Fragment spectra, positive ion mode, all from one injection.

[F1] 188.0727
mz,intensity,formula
188.069,598,C11H10NO2+ (precursor)
170.061,162,C11H8NO+ (loss of H2O)
157.039,74,
147.061,223,
146.060,406,C9H8NO+ (loss of C2H2O)
145.927,112,
144.079,378,C10H10N+ (loss of CO2)
143.071,239,
142.065,92,C10H8N+ (loss of CH2O2)
134.097,68,
130.997,67,
130.066,90,C9H8N+ (loss of C2H2O2)
129.000,80,
128.059,123,
118.065,999,C8H8N+ (loss of C3H2O2)
117.072,97,
116.046,107,
115.053,107,C9H7+ (loss of C2H3NO2)
Assignment: Composition C11H10NO2+; not identified further. tR 1.2 min.

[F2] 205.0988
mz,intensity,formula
203.061,169,
188.072,999,C11H10NO2+ (loss of NH3)
167.043,159,
159.092,215,C10H11N2+ (loss of CH2O2)
156.083,291,
155.081,908,C7H11N2O2+ (loss of C4H2)
150.117,148,
146.099,156,
146.059,932,C9H8NO+ (loss of C2H5NO)
144.077,319,
143.073,628,
132.081,150,C9H10N+ (loss of C2H3NO2)
127.086,230,
118.065,649,C8H8N+ (loss of C3H5NO2)
117.056,152,
115.051,154,C4H7N2O2+ (loss of C7H6)
103.053,226,C8H7+
99.054,165,C4H7N2O+
Assignment: Composition C11H13N2O2+; not identified further. tR 1.3 min.
Candidates for C11H12N2O2 [M+H]+, with the chance of each: Tryptophan, NC(Cc1c[nH]c2ccccc12)C(=O)O: 26%; none of these: 74%

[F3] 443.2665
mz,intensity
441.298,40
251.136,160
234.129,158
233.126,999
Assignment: Composition C22H36N4NaO4+; not identified further. tR 3.1 min.

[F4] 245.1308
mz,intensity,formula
245.129,999,C14H17N2O2+ (precursor)
218.136,19,
217.132,81,C13H17N2O+ (loss of CO)
201.108,10,
172.112,61,C12H14N+ (loss of C2H3NO2)
155.078,21,
154.074,323,
153.065,49,C7H9N2O2+ (loss of C7H8)
148.075,10,
137.071,22,C7H9N2O+
131.048,12,
126.077,17,
125.069,21,C6H9N2O+
121.084,26,
120.080,175,C8H10N+
112.026,11,
103.054,45,C8H7+
98.058,15,C5H8NO+
Assignment: Composition C14H17N2O2+; not identified further. Class: Carboxylic acids and derivatives. tR 3.6 min.

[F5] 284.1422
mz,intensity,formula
284.139,372,C16H18N3O2+ (precursor)
170.059,102,C11H8NO+
159.092,43,C10H11N2+
153.066,67,C7H9N2O2+
132.079,59,C9H10N+
131.069,116,
130.065,999,C9H8N+
Assignment: Tentative: cyclo(L-Trp-L-Pro) (C16H17N3O2, [M+H]+), O=C1NC(Cc2c[nH]c3ccccc23)C(=O)N2CCCC12, or a close isomer. Compound class: Organic acids and derivatives > Carboxylic acids and derivatives. tR 4.0 min.

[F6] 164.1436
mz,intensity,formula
164.145,383,C11H18N+ (precursor)
152.069,75,
149.120,122,
148.114,153,
143.003,80,
139.065,97,
136.108,76,
135.105,999,
134.096,326,C9H12N+ (loss of C2H6)
133.088,80,
128.985,124,
126.023,76,
122.019,75,
120.080,162,C8H10N+ (loss of C3H8)
115.962,70,
112.951,84,
107.047,86,
96.993,70,
Assignment: Likely formula C11H17N ([M+H]+, ion C11H18N+). tR 7.5 min.

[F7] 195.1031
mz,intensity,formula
195.103,217,C11H15O3+ (precursor)
168.074,167,
167.071,999,C9H11O3+ (loss of C2H4)
163.113,62,
162.103,80,
150.061,96,
149.059,201,C9H9O2+ (loss of C2H6O)
140.952,82,
139.039,69,C7H7O3+ (loss of C4H8)
137.061,73,C8H9O2+ (loss of C3H6O)
130.999,81,
121.029,200,C7H5O2+ (loss of C4H10O)
119.053,82,
113.943,74,
101.947,72,
96.049,64,
95.047,210,C6H7O+
93.040,85,
Assignment: Likely formula C11H14O3 ([M+H]+, ion C11H15O3+). tR 7.9 min.
Candidates for C11H14O3 [M+H]+, with the chance of each: Butyl paraben, CCCCOC(=O)c1ccc(O)cc1: 17%; Ethyl 4-ethoxybenzoate, CCOC(=O)c1ccc(OCC)cc1: 11%; none of these: 72%

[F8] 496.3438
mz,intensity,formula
496.339,999,C24H51NO7P+ (precursor)
494.567,44,
492.284,44,
488.771,48,
478.343,55,
430.864,45,
428.496,70,
424.427,57,
421.999,56,
416.815,57,
385.201,44,
379.989,55,
377.081,46,
342.155,56,
184.073,543,
125.000,221,C2H6O4P+
109.097,57,
104.106,223,C5H14NO+
Assignment: Lipid: LPC 16:0 (C24H50NO7P, [M+H]+). tR 9.2 min.

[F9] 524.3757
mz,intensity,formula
524.371,371,C26H55NO7P+ (precursor)
185.074,46,
184.073,999,
124.999,68,C2H6O4P+
Assignment: lysophosphatidylcholine; LPC 18:0; C26H54NO7P; [M+H]+. tR 10.0 min.

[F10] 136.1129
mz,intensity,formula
136.111,999,C9H14N+ (precursor)
134.095,107,
125.020,111,
122.089,111,
121.162,64,
121.087,483,
120.079,148,C8H10N+ (loss of CH4)
107.074,90,
Assignment: Composition C9H14N+; not identified further. Class: Pyridines and derivatives. tR 10.0 min.

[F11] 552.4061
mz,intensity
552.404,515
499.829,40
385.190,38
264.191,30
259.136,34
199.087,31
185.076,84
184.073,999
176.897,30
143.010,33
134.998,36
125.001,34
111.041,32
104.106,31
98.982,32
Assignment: Lipid: LPC 20:0 (C28H58NO7P, [M+H]+). tR 10.2 min.

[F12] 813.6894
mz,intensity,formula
813.680,459,C47H94N2O6P+ (precursor)
794.665,111,
789.713,118,
743.286,121,
742.446,121,
693.950,107,
678.316,107,
527.686,114,
507.941,111,
474.195,109,
448.119,151,
434.885,125,
433.943,111,
423.223,109,
313.022,107,
185.080,128,
184.073,999,C5H15NO4P+
159.049,133,
Assignment: [M+H]+ of SM 42:2;O2, C47H93N2O6P (rule-based lipid annotation). tR 10.2 min.

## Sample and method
Source given for the study: mixed oral bacterial isolates
Instrument: maXis
This injection: material: biofilm extract; medium: SHI medium with sucrose
Project: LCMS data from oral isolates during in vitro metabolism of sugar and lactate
Keywords: oral bacteria
